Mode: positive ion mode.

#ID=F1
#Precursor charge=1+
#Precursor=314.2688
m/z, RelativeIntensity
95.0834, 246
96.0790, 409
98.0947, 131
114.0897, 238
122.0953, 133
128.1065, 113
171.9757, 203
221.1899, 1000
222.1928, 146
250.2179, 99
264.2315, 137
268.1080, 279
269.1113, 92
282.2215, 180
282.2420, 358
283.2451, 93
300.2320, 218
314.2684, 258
Likely formula C18H35NO3 ([M+H]+, ion C18H36NO3+). Estimated probability 0.97. RT = 7.6 min.
Peaks: 314.2684 C18H36NO3+ (precursor); 282.2420 C17H32NO2+ loss of CH4O; 264.2315 C17H30NO+ loss of CH6O2; 221.1899 C15H25O+ loss of C3H11NO2; 128.1065 C7H14NO+; 122.0953 C8H12N+; 114.0897 C6H12NO+; 98.0947 C6H12N+; 96.0790 C6H10N+; 95.0834 C7H11+

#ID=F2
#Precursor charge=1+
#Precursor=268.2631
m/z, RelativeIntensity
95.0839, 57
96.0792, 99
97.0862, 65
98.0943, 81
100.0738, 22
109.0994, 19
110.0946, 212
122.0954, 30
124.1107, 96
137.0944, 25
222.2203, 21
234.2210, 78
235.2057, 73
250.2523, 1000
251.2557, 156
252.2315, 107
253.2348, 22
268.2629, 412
Composition C17H34NO+; not identified further. Estimated probability 0.98. RT = 7.8 min.
Peaks: 268.2629 C17H34NO+ (precursor); 252.2315 C16H30NO+ loss of CH4; 250.2523 C17H32N+ loss of H2O; 234.2210 C16H28N+ loss of CH6O; 124.1107 C8H14N+; 110.0946 C7H12N+; 98.0943 C6H12N+; 96.0792 C6H10N+; 95.0839 C7H11+

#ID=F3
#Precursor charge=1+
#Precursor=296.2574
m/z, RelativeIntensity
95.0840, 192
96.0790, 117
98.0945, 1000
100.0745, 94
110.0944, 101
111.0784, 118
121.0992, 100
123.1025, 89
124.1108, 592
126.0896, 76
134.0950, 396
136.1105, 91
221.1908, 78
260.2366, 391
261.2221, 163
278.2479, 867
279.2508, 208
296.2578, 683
Likely formula C18H33NO2 ([M+H]+, ion C18H34NO2+). Estimated probability 0.82. RT = 8.1 min.
Peaks: 296.2578 C18H34NO2+ (precursor); 278.2479 C18H32NO+ loss of H2O; 260.2366 C18H30N+ loss of 2 H2O; 136.1105 C9H14N+; 134.0950 C9H12N+; 126.0896 C7H12NO+; 124.1108 C8H14N+; 121.0992 C9H13+; 111.0784 C7H11O+; 110.0944 C7H12N+; 100.0745 C5H10NO+; 98.0945 C6H12N+; 96.0790 C6H10N+; 95.0840 C7H11+

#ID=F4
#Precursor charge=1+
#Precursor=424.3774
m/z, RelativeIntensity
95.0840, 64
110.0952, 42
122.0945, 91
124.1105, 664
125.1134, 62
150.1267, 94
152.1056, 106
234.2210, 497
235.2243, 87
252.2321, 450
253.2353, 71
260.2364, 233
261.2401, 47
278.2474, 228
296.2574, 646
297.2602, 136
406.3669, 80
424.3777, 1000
Composition C26H50NO3+; not identified further. Estimated probability 0.92. RT = 10.0 min.
Peaks: 424.3777 C26H50NO3+ (precursor); 406.3669 C26H48NO2+ loss of H2O; 296.2574 C18H34NO2+; 278.2474 C18H32NO+; 252.2321 C16H30NO+; 234.2210 C16H28N+; 152.1056 C9H14NO+; 150.1267 C10H16N+; 124.1105 C8H14N+; 122.0945 C8H12N+; 110.0952 C7H12N+; 95.0840 C7H11+

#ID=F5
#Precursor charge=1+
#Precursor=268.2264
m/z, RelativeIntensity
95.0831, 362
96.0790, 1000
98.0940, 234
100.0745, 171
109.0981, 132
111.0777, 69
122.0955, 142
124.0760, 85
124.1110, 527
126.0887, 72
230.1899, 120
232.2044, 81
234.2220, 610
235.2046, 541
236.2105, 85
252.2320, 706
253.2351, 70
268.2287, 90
Composition C16H30NO2+; not identified further. Estimated probability 0.98. RT = 10.1 min.
Peaks: 232.2044 C16H26N+ loss of 2 H2O; 126.0887 C7H12NO+; 124.1110 C8H14N+; 124.0760 C7H10NO+; 122.0955 C8H12N+; 111.0777 C7H11O+; 100.0745 C5H10NO+; 98.0940 C6H12N+; 96.0790 C6H10N+; 95.0831 C7H11+

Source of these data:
Species: Xenorhabdus
Mass spectrometer: impact
Preparation in this study: Bacterial culture extracts analysed by UPLC-HRMS on a Bruker impact QTOF instrument.
Project: Xenorhabdus Photorhabdus GoetheUni
